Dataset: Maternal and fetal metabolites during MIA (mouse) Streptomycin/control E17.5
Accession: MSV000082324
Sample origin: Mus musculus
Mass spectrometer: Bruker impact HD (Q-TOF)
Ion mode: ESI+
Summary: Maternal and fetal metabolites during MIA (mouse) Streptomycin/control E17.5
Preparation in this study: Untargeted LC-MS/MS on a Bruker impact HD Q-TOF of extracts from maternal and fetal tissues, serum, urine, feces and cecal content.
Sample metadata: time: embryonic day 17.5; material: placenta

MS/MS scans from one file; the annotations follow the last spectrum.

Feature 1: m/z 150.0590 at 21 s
102.0562: 7 C4H8NO2+, 103.0589: 1, 104.0538: 36 C4H10NS+, 105.0560: 4, 131.0580: 2, 133.0326: 44 C5H9O2S+, 150.0591: 100 precursor
Feature 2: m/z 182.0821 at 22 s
91.0412: 7, 109.0512: 3, 119.0489: 22 C8H7O+, 120.0551: 5, 123.0448: 15 C7H7O2+, 136.0767: 100 C8H10NO+, 137.0808: 6, 147.0435: 16, 159.9702: 3, 165.0550: 81 C9H9O3+, 166.0551: 5, 182.0835: 100 precursor
Feature 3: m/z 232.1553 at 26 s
85.0277: 39, 86.0984: 4, 87.0957: 7, 99.1020: 5, 100.9606: 4, 113.0266: 6, 113.9613: 4, 116.9512: 8, 118.0838: 20, 119.9527: 4, 132.0116: 6, 134.9780: 5, 137.0450: 13, 141.0022: 9, 144.1021: 4 C7H14NO2+, 145.0640: 8, 162.9627: 5, 162.9775: 5, 163.9733: 4, 165.0098: 7, 168.0672: 7, 172.0596: 8, 173.0804: 15, 178.0527: 6, 186.9698: 3, 190.9645: 8, 195.0117: 8, 201.0180: 8, 208.9792: 6, 232.1533: 100 precursor
Feature 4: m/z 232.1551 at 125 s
85.0293: 25 C4H5O2+, 86.0367: 2, 116.9639: 2, 118.0676: 2, 144.1011: 2, 144.9618: 2, 160.1166: 1, 161.9125: 3, 162.1228: 2, 162.9702: 6, 166.9776: 2, 169.0629: 2, 173.0811: 13 C8H13O4+, 175.0397: 1, 179.9973: 2, 189.0452: 1, 190.9406: 2, 190.9646: 2, 207.9798: 2, 208.9649: 1, 210.9806: 2, 213.0147: 2, 232.1546: 100 precursor
Feature 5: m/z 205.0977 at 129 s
118.0659: 9 C8H8N+, 132.0825: 5, 143.0753: 3, 144.0797: 6, 146.0607: 32 C9H8NO+, 159.0901: 7, 170.0605: 6 C11H8NO+, 188.0713: 100 C11H10NO2+, 189.0751: 8, 205.0980: 22 precursor
Feature 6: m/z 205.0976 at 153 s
118.0653: 5 C8H8N+, 132.0811: 4 C9H10N+, 144.0812: 7 C10H10N+, 146.0604: 22 C9H8NO+, 159.0923: 5 C10H11N2+, 188.0710: 100 C11H10NO2+, 189.0736: 9, 205.0974: 32 precursor
Feature 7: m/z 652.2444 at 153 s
85.0289: 6 C4H5O2+, 120.0809: 19 C8H10N+, 132.0835: 6, 145.0492: 16, 149.0602: 3, 162.0907: 6, 166.0858: 16, 167.0904: 5, 178.0852: 11, 188.0726: 8, 205.0783: 3, 233.1854: 3, 244.0916: 9, 264.1232: 14 C14H18NO4+, 265.1447: 4 C15H21O4+, 282.1385: 5, 292.1164: 37, 293.1230: 7 C12H21O8+, 310.1281: 100, 311.1344: 17 C12H23O9+, 432.9249: 3, 454.1811: 3, 472.1807: 29, 473.1859: 7, 474.1858: 4, 488.5249: 3, 633.9487: 3, 634.2334: 89, 635.2371: 31, 636.2460: 10, 652.2407: 49 precursor
Feature 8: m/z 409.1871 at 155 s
143.0727: 4, 144.0799: 5, 146.0612: 23 C9H8NO+, 152.0748: 3, 159.0918: 7 C10H11N2+, 172.1257: 3, 187.1718: 4, 188.0716: 95 C11H10NO2+, 205.0986: 100 C11H13N2O2+, 206.1016: 8, 292.1195: 3, 327.1202: 4, 371.1940: 3, 374.1567: 3, 406.2075: 4
Feature 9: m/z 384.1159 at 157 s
105.0669: 3, 119.0355: 3, 131.9236: 4, 136.0629: 19 C5H6N5+, 143.1258: 4, 145.0887: 4, 148.0621: 4, 158.0411: 3, 162.0785: 22 C7H8N5+, 173.1354: 4, 174.0608: 4, 178.0684: 3, 178.1326: 4, 188.0573: 8, 191.0879: 4, 192.0563: 14, 195.0753: 4, 216.0534: 4 C9H6N5O2+, 231.0802: 4, 234.0610: 8 C8H12NO7+, 235.1078: 4, 252.0050: 4, 252.0742: 100 C9H10N5O4+, 253.0789: 12, 265.1492: 6, 271.0330: 3, 275.9423: 3, 286.1507: 4, 305.9303: 4, 310.1270: 4, 354.8953: 4, 378.2130: 3, 381.9067: 10, 382.1959: 3, 382.2296: 7, 384.1151: 67 precursor
Feature 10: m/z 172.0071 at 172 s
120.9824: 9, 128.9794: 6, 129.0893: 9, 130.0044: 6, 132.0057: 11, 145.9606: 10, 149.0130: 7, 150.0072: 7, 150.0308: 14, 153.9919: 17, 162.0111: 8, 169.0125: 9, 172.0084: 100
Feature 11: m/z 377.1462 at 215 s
99.0450: 1 C5H7O2+, 116.0743: 1, 120.0815: 1, 172.0900: 7 C12H12O+•, 173.0939: 1, 197.0924: 1 C9H13N2O3+, 198.0639: 4 C8H10N2O4+•, 199.0675: 1, 200.0814: 2, 216.0761: 4 C8H12N2O5+•, 243.0878: 28, 244.0938: 3, 341.1251: 1, 359.1367: 1, 377.1464: 100 precursor
Feature 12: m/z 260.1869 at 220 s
85.0290: 22 C4H5O2+, 85.0498: 1, 86.0360: 1, 104.0550: 1, 128.0718: 1, 129.8848: 1, 140.0404: 1, 143.0668: 1, 144.1045: 2, 145.0129: 1, 154.8554: 1, 167.0455: 1, 187.9240: 1, 192.9103: 1, 192.9916: 1, 199.0574: 1, 201.0831: 1, 201.1129: 15 C10H17O4+, 202.1167: 2, 203.8679: 1, 204.0056: 1, 209.0295: 2, 214.1268: 1, 226.0437: 1, 236.9547: 1, 244.9186: 1, 251.1107: 1, 252.1421: 1, 260.1870: 100 precursor
Feature 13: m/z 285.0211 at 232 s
92.0504: 17 C6H6N+, 108.0452: 16 C6H6NO+, 130.0168: 4 C4H5ClN3+, 156.0112: 100 C6H6NO2S+, 157.0138: 10, 158.0067: 3, 285.0209: 71 precursor
Feature 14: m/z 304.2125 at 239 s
85.0289: 13 C4H5O2+, 103.0383: 1, 125.0966: 3 C8H13O+, 144.1022: 2 C7H14NO2+, 145.0487: 4, 145.1042: 1, 158.0865: 1, 227.1293: 2 C12H19O4+, 245.1369: 3, 266.1588: 1, 272.8067: 1, 304.2121: 100 precursor
Feature 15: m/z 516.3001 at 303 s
126.0230: 18 C2H8NO3S+, 159.1178: 4 C12H15+, 161.1354: 3, 175.1190: 3, 208.0623: 5 C10H10NO4+, 337.2560: 10, 338.2581: 4, 355.2616: 8, 462.2657: 25, 463.2640: 7, 480.2784: 100 C26H42NO5S+, 481.2842: 29, 482.2805: 6, 498.2968: 7, 516.3033: 4 precursor
Feature 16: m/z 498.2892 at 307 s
115.0549: 5 C9H7+, 126.0234: 68 C2H8NO3S+, 127.0248: 7, 144.0377: 5, 149.1015: 6, 163.1483: 6 C12H19+, 177.1280: 6 C12H17O+, 185.1323: 10, 189.1656: 6 C14H21+, 199.1483: 8 C15H19+, 203.1817: 6, 213.1367: 9, 214.1793: 6, 235.1415: 6, 243.1863: 6, 255.2120: 6 C19H27+, 286.1179: 6, 302.0568: 5, 314.1505: 5, 319.2371: 6, 323.2377: 7 C23H31O+, 329.1196: 6, 337.1168: 7, 337.2536: 33 C24H33O+, 338.2605: 8, 355.2608: 11, 357.1701: 7, 427.0399: 6, 432.7091: 6, 462.2628: 19, 463.2748: 9, 463.8609: 6, 480.2785: 100 C26H42NO5S+, 481.2815: 13, 481.9286: 7, 482.2975: 14
Feature 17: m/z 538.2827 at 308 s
126.0220: 9 C2H8NO3S+, 128.0210: 4, 148.0046: 91, 152.0764: 5, 167.0250: 5, 309.0964: 4 C13H18NaO7+, 317.1932: 4, 337.2527: 4, 350.9789: 4, 352.1441: 4 C14H26NO7S+, 385.1425: 4, 391.2148: 5, 395.2517: 6, 409.2154: 5, 413.2394: 6 C22H37O5S+, 413.2667: 15 C24H38NaO4+, 414.2794: 5, 431.2795: 6, 455.9507: 6, 480.2731: 5, 482.2789: 7, 484.2533: 14, 487.2412: 4, 498.5090: 6, 499.2577: 4, 500.2581: 5, 502.2674: 29, 502.3429: 4, 503.2437: 4, 507.9952: 8, 518.3024: 6, 520.2690: 26, 524.2556: 5, 528.4858: 5, 535.3837: 5, 538.2809: 100 precursor
Feature 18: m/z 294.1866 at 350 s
84.0847: 4, 91.0553: 13 C7H7+, 97.1002: 2, 105.0598: 3, 115.0553: 7 C9H7+, 117.0740: 3, 118.0694: 2, 119.0591: 5, 150.1373: 4, 153.0243: 4, 155.0653: 3, 156.0647: 2, 178.0785: 6 C14H10+•, 179.1425: 4, 189.1202: 7, 190.0533: 3, 191.0871: 17 C15H11+, 192.0890: 2, 202.2072: 3, 203.0374: 3, 204.0938: 4 C16H12+•, 206.1004: 4, 213.0206: 3, 217.0983: 3, 218.1158: 6, 219.1068: 9, 233.1341: 38 C18H17+, 234.1353: 11, 235.1389: 3, 239.0481: 3, 239.0952: 2, 249.9668: 5, 256.2701: 3, 267.0684: 3, 277.2179: 3, 294.1859: 100 precursor

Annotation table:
1 (150.0590): Best structure, with high confidence: Methionine, CSCCC(N)C(=O)O (C5H11NO2S, [M+H]+). Likely class: Carboxylic acids and derivatives. Estimated probability 0.91.
Chance of each structure for C5H11NO2S [M+H]+: Methionine, CSCCC(N)C(=O)O (91%) | other (9%)
2 (182.0821): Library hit: Tyrosine; C9H11NO3; [M+H]+; NC(Cc1ccc(O)cc1)C(=O)O. (Organic acids and derivatives > Carboxylic acids and derivatives)
3 (232.1553): acylcarnitine; CAR 4:0; C11H21NO4; [M+H]+.
4 (232.1551): Ion formula C11H22NO4+; adduct and structure open. Estimated probability 0.99.
5 (205.0977): C11H12N2O2, seen as [M+H]+. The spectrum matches Tryptophan, OC(=O)C(N)Cc1c[nH]c2ccccc12 (MSI level 2). The spectrum does not separate it from O=C(O)CNCc1c[nH]c2ccccc12. (Organoheterocyclic compounds > Indoles and derivatives)
6 (205.0976): Neutral formula C11H12N2O2 ([M+H]+); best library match Tryptophan, SMILES NC(Cc1c[nH]c2ccccc12)C(=O)O. The spectrum does not separate it from O=C(O)CNCc1c[nH]c2ccccc12. Compound class: Organoheterocyclic compounds / Indoles and derivatives.
7 (652.2444): C27H42NO17+; most likely C27H41NO17 as [M+H]+. No structure assigned. Estimated probability 0.94.
8 (409.1871): Ion formula C22H25N4O4+; adduct and structure open. Likely class: Indoles and derivatives. Estimated probability 0.99.
9 (384.1159): C14H17N5O8, [M+H]+: S-N6-succinyladenosine or an isomer (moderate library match). OC1C(CO)OC(n2cnc3c(NC(CC(=O)O)C(=O)O)ncnc32)C1O. Class: Nucleosides, nucleotides, and analogues / Purine nucleosides.
10 (172.0071): Unknown.
11 (377.1462): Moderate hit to Riboflavin, Cc1cc2nc3c(=O)[nH]c(=O)nc-3n(CC(O)C(O)C(O)CO)c2cc1C; C17H20N4O6 as [M+H]+. The formula is firmer than the structure. Belongs to Organoheterocyclic compounds / Pteridines and derivatives.
12 (260.1869): Ion formula C13H26NO4+; adduct and structure open. Likely class: Fatty Acyls. Estimated probability 0.99.
13 (285.0211): [M+H]+ of C10H9ClN4O2S: Sulfachloropyridazine, Nc1ccc(S(=O)(=O)Nc2ccc(Cl)nn2)cc1, or an isomer much like it. Likely class: Benzene and substituted derivatives.
Chance of each structure for C10H9ClN4O2S [M+H]+: Sulfachloropyridazine, Nc1ccc(S(=O)(=O)Nc2ccc(Cl)nn2)cc1 (46%) | Sulfaclozine, Nc1ccc(S(=O)(=O)Nc2cncc(Cl)n2)cc1 (4%) | other (50%)
14 (304.2125): Lipid: CAR 8:0;O (C15H29NO5, [M+H]+).
15 (516.3001): [M+H]+ of C26H45NO7S: taurohyocholic acid, CC(CCC(=O)NCCS(=O)(=O)O)C1CCC2C3C(O)C(O)C4CC(O)CCC4(C)C3CCC12C, or an isomer much like it. Likely class: Steroids and steroid derivatives.
Chance of each structure for C26H45NO7S [M+H]+: taurohyocholic acid, CC(CCC(=O)NCCS(=O)(=O)O)C1CCC2C3C(O)C(O)C4CC(O)CCC4(C)C3CCC12C (40%) | CC(CCC(=O)NCCS(=O)(=O)O)C1CCC2C3CC(O)C4CC(O)CCC4(C)C3CC(O)C12C (7%) | CC(CCC(=O)NCCS(=O)(=O)O)C1CCC2C3(O)CCC4CC(O)CCC4(C)C3CC(O)C12C (5%) | other (48%)
16 (498.2892): Ion formula C26H44NO6S+; adduct and structure open. Likely class: Steroids and steroid derivatives. Possibly formed in the source. Estimated probability 1.00.
17 (538.2827): Ion formula C26H45NNaO7S+; adduct and structure open. Likely class: Steroids and steroid derivatives.
Chance of each structure for C26H45NO7S [M+Na]+: taurohyocholic acid, CC(CCC(=O)NCCS(=O)(=O)O)C1CCC2C3C(O)C(O)C4CC(O)CCC4(C)C3CCC12C (7%) | CC(CCC(=O)NCCS(=O)(=O)O)C1CCC2C3CC(O)C4CC(O)CCC4(C)C3CC(O)C12C (5%) | other (88%)
18 (294.1866): Ion formula C20H24NO+; adduct and structure open. Likely class: Dibenzocycloheptenes. Estimated probability 0.97.
